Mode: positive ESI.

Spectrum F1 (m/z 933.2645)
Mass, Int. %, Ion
933.261, 8.76, precursor
772.213, 6.43, 
771.209, 17.48, C37H39O18+ (loss of C6H10O5)
480.120, 4.44, 
479.117, 14.54, C22H23O12+
429.197, 2.31, 
319.071, 2.02, 
318.068, 19.35, 
317.065, 100.00, C16H13O7+
Call: Petunidin-3-coumaroyl rutinoside-5-glucoside, C43H49O23, [M]+, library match (level 2). SMILES c1c(-c2[o+]c3cc(O)cc(OC4OC(CO)C(O)C(O)C4O)c3cc2OC2OC(COC3OC(C)C(OC(=O)C=Cc4ccc(O)cc4)C(O)C3O)C(O)C(O)C2O)cc(OC)c(O)c1O Stereochemistry is not determined. Class: Phenylpropanoids and polyketides > Flavonoids. Observed at 285 s.

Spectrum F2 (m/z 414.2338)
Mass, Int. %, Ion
299.170, 17.05, C13H23N4O4+ (loss of C5H9NO2)
285.127, 8.40, 
282.142, 8.53, C8H20N5O6+ (loss of C10H12)
254.164, 10.08, C16H20N3+ (loss of C2H12N2O6)
213.087, 26.61, C9H13N2O4+
197.147, 8.27, 
197.061, 11.50, 
196.059, 100.00, C9H10NO4+
195.075, 20.15, 
186.130, 8.01, 
185.127, 35.52, 
185.086, 9.17, 
181.094, 8.92, 
171.112, 10.47, C8H15N2O2+
171.073, 29.71, 
169.064, 8.53, C12H9O+
162.066, 9.69, C8H8N3O+
158.135, 10.47, 
158.084, 9.05, 
157.131, 34.77, 
153.071, 11.37, 
141.067, 12.66, 
129.098, 16.54, 
125.067, 11.50, 
116.070, 31.91, C5H10NO2+
87.101, 9.17, 
86.096, 44.07, C5H12N+
84.044, 13.82, C4H6NO+
Call: C18H32N5O6+; most likely C18H31N5O6 as [M+H]+. No structure assigned. Likely class: Polypeptides. Observed at 228 s.
Candidates for C18H31N5O6 [M+H]+, with the chance of each: CC(C)CC(N)C(=O)NC(C)C(=O)NC(CC(N)=O)C(=O)N1CCCC1C(=O)O (in silico), p=0.07; CCC(C)C(N)C(=O)NC(C)C(=O)NC(CC(N)=O)C(=O)N1CCCC1C(=O)O (in silico), p=0.05; none of these, p=0.88

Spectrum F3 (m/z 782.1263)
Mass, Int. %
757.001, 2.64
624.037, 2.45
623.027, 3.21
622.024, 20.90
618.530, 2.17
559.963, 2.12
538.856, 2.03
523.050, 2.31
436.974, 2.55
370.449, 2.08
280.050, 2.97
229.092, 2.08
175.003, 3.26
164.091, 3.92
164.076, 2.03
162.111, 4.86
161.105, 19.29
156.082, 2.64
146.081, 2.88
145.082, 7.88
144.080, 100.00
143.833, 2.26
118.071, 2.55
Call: Unknown. Observed at 210 s.

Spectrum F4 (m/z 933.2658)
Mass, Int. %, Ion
933.265, 8.81, precursor
772.215, 4.86, 
771.212, 12.25, C37H39O18+ (loss of C6H10O5)
480.121, 3.32, 
479.118, 13.31, C22H23O12+
319.070, 2.46, 
318.069, 16.47, 
317.066, 100.00, C16H13O7+
Call: [M]+, C43H49O23, c1(OC)cc(-c2[o+]c3cc(O)cc(OC4OC(CO)C(O)C(O)C4O)c3cc2OC2OC(COC3OC(C)C(OC(=O)C=Cc4ccc(O)cc4)C(O)C3O)C(O)C(O)C2O)cc(O)c1O, Petunidin-3-coumaroyl rutinoside-5-glucoside [level 2] Stereochemistry is not determined. Compound class: Flavonoids. Observed at 292 s.

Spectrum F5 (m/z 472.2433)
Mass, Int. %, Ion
472.243, 36.52, precursor
455.210, 9.01, 
311.216, 8.23, 
310.211, 48.39, C16H28N3O3+ (loss of C9H6O3)
293.185, 31.69, C16H25N2O3+ (loss of C9H9NO3)
280.025, 5.42, 
253.154, 5.49, C13H21N2O3+
236.129, 18.09, C13H18NO3+
229.119, 5.03, C10H17N2O4+
227.174, 5.62, C12H23N2O2+
227.100, 8.56, 
223.116, 6.53, 
222.109, 49.32, C7H16N3O5+
221.100, 11.89, 
220.097, 100.00, C12H14NO3+
213.159, 5.81, C11H21N2O2+
199.180, 4.57, C11H23N2O+
165.053, 11.36, 
164.043, 4.51, 
163.097, 4.51, C7H15O4+
163.038, 61.38, C9H7O3+
147.043, 6.27, C9H7O2+
145.029, 7.84, C9H5O2+
129.097, 4.70, 
123.044, 17.70, C7H7O2+
118.068, 5.42, 
100.075, 5.94, C5H10NO+
86.095, 5.22, C5H12N+
Call: The ion is C25H34N3O6+. Likely class: Phenols. Observed at 271 s.

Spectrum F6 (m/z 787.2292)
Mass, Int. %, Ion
787.232, 6.99, precursor
627.175, 2.67, 
626.180, 7.82, 
625.176, 14.44, C28H33O16+ (loss of C6H10O5)
480.121, 2.29, 
479.118, 16.67, C22H23O12+
318.068, 29.13, 
317.065, 100.00, C16H13O7+
217.100, 3.43, 
163.046, 2.56, 
146.080, 2.13, 
Call: The ion is C34H43O21+. Likely class: Flavonoids. Observed at 238 s.
Candidates, with the chance of each: COc1cc(-c2oc3cc(OC4OC(COC5OC(C)C(O)C(O)C5O)C(O)C(O)C4O)cc(O)c3c(=O)c2OC2OC(CO)C(O)C(O)C2O)ccc1O as [M+H]+, p=0.12; COc1cc(-c2oc3cc(OC4OC(CO)C(O)C(O)C4O)cc(O)c3c(=O)c2OC2OC(COC3OC(C)C(O)C(O)C3O)C(O)C(O)C2O)ccc1O as [M+H]+, p=0.08; COc1ccc(-c2oc3cc(OC4OC(CO)C(O)C(O)C4O)cc(O)c3c(=O)c2OC2OC(COC3OC(C)C(O)C(O)C3O)C(O)C(O)C2O)cc1O as [M+H]+, p=0.07; COc1cc(-c2[o+]c3cc(O)cc(OC4OC(CO)C(O)C(O)C4O)c3cc2OC2OC(COC3OC(C)C(O)C(O)C3O)C(O)C(O)C2O)cc(O)c1O as [M]+, p=0.07; none of these, p=0.66

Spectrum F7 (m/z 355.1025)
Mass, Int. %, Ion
164.042, 8.65, 
163.039, 100.00, C9H7O3+ (loss of C7H12O6)
145.028, 20.97, C9H5O2+
136.048, 2.71, 
135.044, 21.09, C8H7O2+
117.033, 6.89, C8H5O+
Call: C16H18O9, seen as [M+H]+. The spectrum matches Chlorogenic Acid, O=C(C=Cc1ccc(O)c(O)c1)OC1CC(O)(C(=O)O)CC(O)C1O (MSI level 2). The spectrum does not separate it from Cryptochlorogenic acid (O=C(C=Cc1ccc(O)c(O)c1)OC1C(O)CC(O)(C(=O)O)CC1O). Class: Organooxygen compounds. Observed at 227 s.

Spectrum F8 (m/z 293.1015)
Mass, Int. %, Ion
148.047, 10.13, 
147.044, 100.00, C9H7O2+ (loss of C6H10O4)
120.051, 2.98, 
119.049, 29.91, C8H7O+ (loss of C7H10O5)
91.055, 3.37, 
Call: The ion is C15H17O6+. Likely class: Cinnamic acids and derivatives. Possibly formed in the source. Observed at 278 s.

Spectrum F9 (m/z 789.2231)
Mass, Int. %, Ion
479.119, 4.08, C22H23O12+
377.084, 2.70, 
359.081, 6.85, C11H19O13+
336.079, 4.01, 
335.075, 33.08, C16H15O8+
318.067, 7.92, 
317.065, 32.54, C16H13O7+
294.105, 13.88, 
293.100, 51.27, C15H17O6+
259.089, 2.63, 
257.082, 4.44, C15H13O4+
233.043, 3.69, 
231.101, 3.05, 
229.122, 2.87, 
213.091, 3.23, 
210.049, 4.51, 
209.044, 49.17, C10H9O5+
195.027, 2.84, 
185.096, 3.02, 
181.048, 5.43, C9H9O4+
169.051, 7.99, 
168.038, 2.59, 
167.033, 40.21, C8H7O4+
148.045, 5.93, 
147.044, 100.00, C9H7O2+
119.049, 3.02, 
111.046, 3.30, 
107.050, 3.76, 
Call: C37H41O19+; most likely C37H40O19 as [M+H]+. No structure assigned. Likely class: Flavonoids. Observed at 299 s.

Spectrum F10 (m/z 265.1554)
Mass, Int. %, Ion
222.112, 2.45, 
178.058, 7.86, 
177.055, 86.57, C10H9O3+ feruloyl acylium
150.062, 2.10, 
149.059, 23.71, C9H9O2+ (*C=Cc1ccc(O)c(OC)c1)
146.032, 7.92, 
145.029, 100.00, C9H5O2+ (loss of C5H16N2O)
134.036, 3.59, 
123.043, 4.05, 
118.037, 2.40, 
117.034, 38.18, C8H5O+ (loss of C6H16N2O2)
89.039, 4.53, C7H5+ (loss of C7H16N2O3)
Call: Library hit: Feruloylputrescine; C14H20N2O3; [M+H]+; COc1cc(C=CC(=O)NCCCCN)ccc1O. Class: Phenylpropanoids and polyketides > Cinnamic acids and derivatives. Observed at 247 s.

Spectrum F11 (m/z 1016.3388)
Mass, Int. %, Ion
1016.342, 29.59, precursor
854.287, 8.40, C42H48NO18+ (loss of C6H10O5)
724.247, 6.41, 
564.195, 3.93, 
563.195, 8.29, 
562.192, 26.29, C27H32NO12+
545.178, 4.83, 
544.180, 12.04, 
455.146, 3.26, 
442.151, 2.56, 
402.147, 3.90, 
401.142, 24.16, 
400.138, 100.00, C21H22NO7+
383.117, 5.48, C14H23O12+
382.128, 20.03, C21H20NO6+
357.095, 2.20, 
317.067, 3.02, 
303.049, 3.77, 
295.103, 2.25, 
294.104, 5.04, 
293.102, 31.03, C15H17O6+
275.107, 2.89, 
274.106, 8.42, C15H16NO4+
257.084, 2.43, 
153.020, 2.35, 
148.045, 3.67, 
147.044, 25.54, C9H7O2+
111.047, 2.09, 
Call: Best ion formula, uncertain: C48H58NO23+. Likely class: Flavonoids. Observed at 289 s.

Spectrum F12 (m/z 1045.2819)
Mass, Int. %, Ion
885.483, 3.32, 
849.467, 3.20, 
592.141, 6.73, 
591.133, 16.03, 
471.094, 2.29, 
431.085, 7.03, 
430.085, 21.86, 
429.081, 100.00, C21H17O10+
413.306, 5.08, C27H41O3+
411.071, 6.35, C21H15O9+
401.086, 4.24, C20H17O9+
395.293, 7.68, C27H39O2+
383.077, 6.99, C20H15O8+
377.279, 5.79, 
318.068, 3.80, 
317.066, 19.52, C16H13O7+
294.104, 5.78, 
293.101, 30.18, C15H17O6+
289.032, 3.39, 
281.227, 5.55, C21H29+
269.187, 3.01, 
261.040, 4.37, C13H9O6+
251.177, 4.23, 
169.047, 2.53, 
148.047, 3.23, 
147.044, 41.21, C9H7O2+
129.053, 6.36, C6H9O3+
115.075, 3.85, 
Call: The ion is C48H53O26+. Likely class: Flavonoids. Observed at 318 s.

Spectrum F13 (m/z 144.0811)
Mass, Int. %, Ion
144.079, 57.42, precursor
142.065, 19.89, 
141.055, 5.36, 
129.054, 4.28, 
128.051, 13.14, 
127.054, 15.95, C10H7+ (loss of NH3)
126.047, 3.56, 
118.062, 8.58, 
117.058, 61.17, 
116.060, 23.47, 
115.054, 100.00, C9H7+ (loss of CH3N)
105.061, 2.26, 
104.056, 3.59, 
103.054, 8.08, C8H7+ (loss of C2H3N)
102.043, 4.68, 
91.054, 37.96, C7H7+ (loss of C3H3N)
91.021, 2.08, 
90.049, 6.54, 
89.039, 11.09, C7H5+ (loss of C3H5N)
77.040, 2.42, 
Call: The ion is C10H10N+. Observed at 216 s.

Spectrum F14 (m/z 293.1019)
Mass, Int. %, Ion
148.047, 10.14, 
147.044, 100.00, C9H7O2+ (loss of C6H10O4)
120.052, 4.75, 
119.049, 40.01, C8H7O+ (loss of C7H10O5)
111.044, 3.48, 
91.055, 10.05, C7H7+
Call: The ion is C15H17O6+. Likely class: Cinnamic acids and derivatives. Possibly formed in the source. Observed at 279 s.

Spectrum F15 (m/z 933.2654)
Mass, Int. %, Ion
933.264, 6.22, precursor
772.214, 4.35, 
771.211, 10.69, C37H39O18+ (loss of C6H10O5)
480.122, 2.54, 
479.119, 10.80, C22H23O12+
321.060, 3.45, 
319.071, 3.11, 
318.069, 17.48, 
317.065, 100.00, C16H13O7+
293.101, 3.31, 
147.044, 4.84, 
Call: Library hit: Petunidin-3-coumaroyl rutinoside-5-glucoside; C43H49O23; [M]+; COc1cc(-c2[o+]c3cc(O)cc(OC4OC(CO)C(O)C(O)C4O)c3cc2OC2OC(COC3OC(C)C(OC(=O)C=Cc4ccc(O)cc4)C(O)C3O)C(O)C(O)C2O)cc(O)c1O. Isomers are not excluded. Belongs to Phenylpropanoids and polyketides / Flavonoids. Observed at 289 s.

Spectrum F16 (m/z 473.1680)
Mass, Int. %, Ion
294.104, 5.69, 
293.101, 27.95, C15H17O6+ (loss of C6H12O6)
231.100, 2.71, 
220.095, 3.16, 
213.091, 4.10, C14H13O2+
187.073, 2.62, 
185.098, 2.30, 
165.055, 3.27, 
163.038, 2.84, 
148.047, 14.01, 
147.044, 100.00, C9H7O2+
119.048, 6.72, C8H7O+
111.044, 5.34, C6H7O2+
107.051, 2.22, 
83.049, 2.22, 
Call: C21H29O12+; most likely C21H28O12 as [M+H]+. No structure assigned. Observed at 280 s.
Candidates for C21H28O12 [M+H]+, with the chance of each: CC1OC(OCC2OC(O)C(O)C(O)C2O)C(O)C(O)C1OC(=O)C=Cc1ccc(O)cc1 (in silico), p=0.10; CC1OC(OCC2OC(O)C(O)C(O)C2O)C(OC(=O)C=Cc2ccc(O)cc2)C(O)C1O (in silico), p=0.05; none of these, p=0.85

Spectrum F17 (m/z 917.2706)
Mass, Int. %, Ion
917.268, 9.14, precursor
756.218, 6.99, 
755.217, 15.16, C37H39O17+ (loss of C6H10O5)
464.126, 3.75, 
463.123, 15.60, C22H23O11+
303.076, 2.86, 
302.073, 18.46, 
301.071, 100.00, C16H13O6+
Call: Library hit: COc1cc(-c2[o+]c3cccc(OC4OC(CO)C(O)C(O)C4O)c3cc2OC2OC(COC3OC(C)C(OC(=O)C=Cc4ccc(O)cc4)C(O)C3O)C(O)C(O)C2O)cc(O)c1O; C43H49O22; [M]+. Stereochemistry is not determined. Observed at 303 s.

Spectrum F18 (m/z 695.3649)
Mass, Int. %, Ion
695.364, 100.00, precursor
678.341, 1.01, 
532.316, 1.62, 
531.316, 4.06, 
513.306, 2.82, 
474.257, 2.27, 
458.234, 1.30, 
457.231, 4.34, 
294.188, 3.87, 
293.186, 21.51, C16H25N2O3+
236.127, 1.54, 
223.115, 6.75, 
222.113, 47.90, C12H16NO3+
221.129, 2.58, C12H17N2O2+
165.054, 1.70, 
123.044, 1.38, 
112.113, 1.01, 
Call: C37H51N4O9+; most likely C37H50N4O9 as [M+H]+. No structure assigned. Likely class: Phenols. Observed at 294 s.
Candidates for C37H50N4O9 [M+H]+, with the chance of each: NCCCN(CCCCN(CCCNC(=O)CCc1ccc(O)c(O)c1)C(=O)CCc1ccc(O)c(O)c1)C(=O)CCc1ccc(O)c(O)c1, p=0.19; O=C(CCc1ccc(O)c(O)c1)NCCCNCCCCN(CCCNC(=O)CCc1ccc(O)c(O)c1)C(=O)CCc1ccc(O)c(O)c1 (in silico), p=0.19; none of these, p=0.62

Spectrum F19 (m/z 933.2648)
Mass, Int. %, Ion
933.264, 11.60, precursor
772.216, 7.40, 
771.212, 16.50, C37H39O18+ (loss of C6H10O5)
480.120, 3.81, 
479.118, 15.20, C22H23O12+
319.070, 2.70, 
318.068, 20.25, 
317.066, 100.00, C16H13O7+
301.070, 2.01, 
Call: Level 2: Petunidin-3-coumaroyl rutinoside-5-glucoside | C43H49O23 | [M]+ | COc1cc(-c2[o+]c3cc(O)cc(OC4OC(CO)C(O)C(O)C4O)c3cc2OC2OC(COC3OC(C)C(OC(=O)C=Cc4ccc(O)cc4)C(O)C3O)C(O)C(O)C2O)cc(O)c1O Stereochemistry is not determined. Class: Phenylpropanoids and polyketides / Flavonoids. Observed at 290 s.

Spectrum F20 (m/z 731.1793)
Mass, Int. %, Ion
585.109, 2.38, 
429.065, 2.44, 
411.059, 2.44, 
379.089, 4.06, 
378.087, 19.03, 
377.084, 100.00, 
359.070, 5.29, 
215.050, 6.17, 
185.021, 3.68, 
165.042, 2.55, 
164.042, 6.98, 
163.038, 24.24, C9H7O3+
Call: The ion is C32H36NaO18+. Likely class: Organooxygen compounds. Observed at 255 s.

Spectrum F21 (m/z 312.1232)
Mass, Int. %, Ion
270.049, 5.57, 
245.115, 4.39, 
217.039, 4.20, 
189.060, 4.20, 
179.081, 4.39, 
178.062, 5.57, 
177.055, 76.76, C10H9O3+ (loss of C8H9NO)
150.059, 5.86, 
149.060, 27.15, C9H9O2+ (loss of C9H9NO2)
147.026, 4.69, 
146.981, 5.37, 
146.031, 12.99, 
145.029, 100.00, C9H5O2+ (loss of C9H13NO2)
143.040, 4.10, 
135.089, 4.10, 
135.039, 8.30, 
134.032, 6.64, 
123.083, 4.39, 
123.048, 7.13, 
121.040, 4.20, 
118.037, 4.59, 
117.070, 4.00, C9H9+ (loss of C9H9NO4)
117.034, 33.01, C8H5O+ (loss of C10H13NO3)
110.070, 7.81, 
107.045, 4.20, 
106.042, 4.88, 
103.065, 8.98, 
91.053, 5.86, C7H7+
Call: The ion is C18H18NO4+. Likely class: Cinnamic acids and derivatives. Observed at 310 s.

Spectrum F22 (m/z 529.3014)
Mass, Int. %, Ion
529.301, 14.47, precursor
367.270, 4.57, 
294.188, 12.83, 
293.186, 77.34, C16H25N2O3+
291.170, 10.30, C16H23N2O3+
223.116, 8.83, 
222.112, 100.00, C12H16NO3+
220.096, 10.54, C12H14NO3+
165.054, 5.96, C9H9O3+
163.039, 11.83, C9H7O3+
129.139, 5.43, C7H17N2+
123.044, 3.96, C7H7O2+
112.111, 4.12, C7H14N+
Call: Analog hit: Kukoamine A | O=C(CCc1ccc(O)c(O)c1)NCCCNCCCCNCCCNC(=O)CCc1ccc(O)c(O)c1 | [M+H]+ | delta -2.0157 | -H2. That gives C28H40N4O6 ([M+H]+). Treat the relationship as a lead only. Observed at 243 s.

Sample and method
Organism or sample type: Solanum tuberosum
Mass spectrometer: maXis Impact
Method: C18 reversed-phase, positive polarity, maXis Impact
Strain: Purple Majesty
Flesh color: Purple
Material: potato tuber
Treatment: raw (unprocessed)
Project: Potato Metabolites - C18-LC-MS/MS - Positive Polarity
Keywords: Potato metabolites
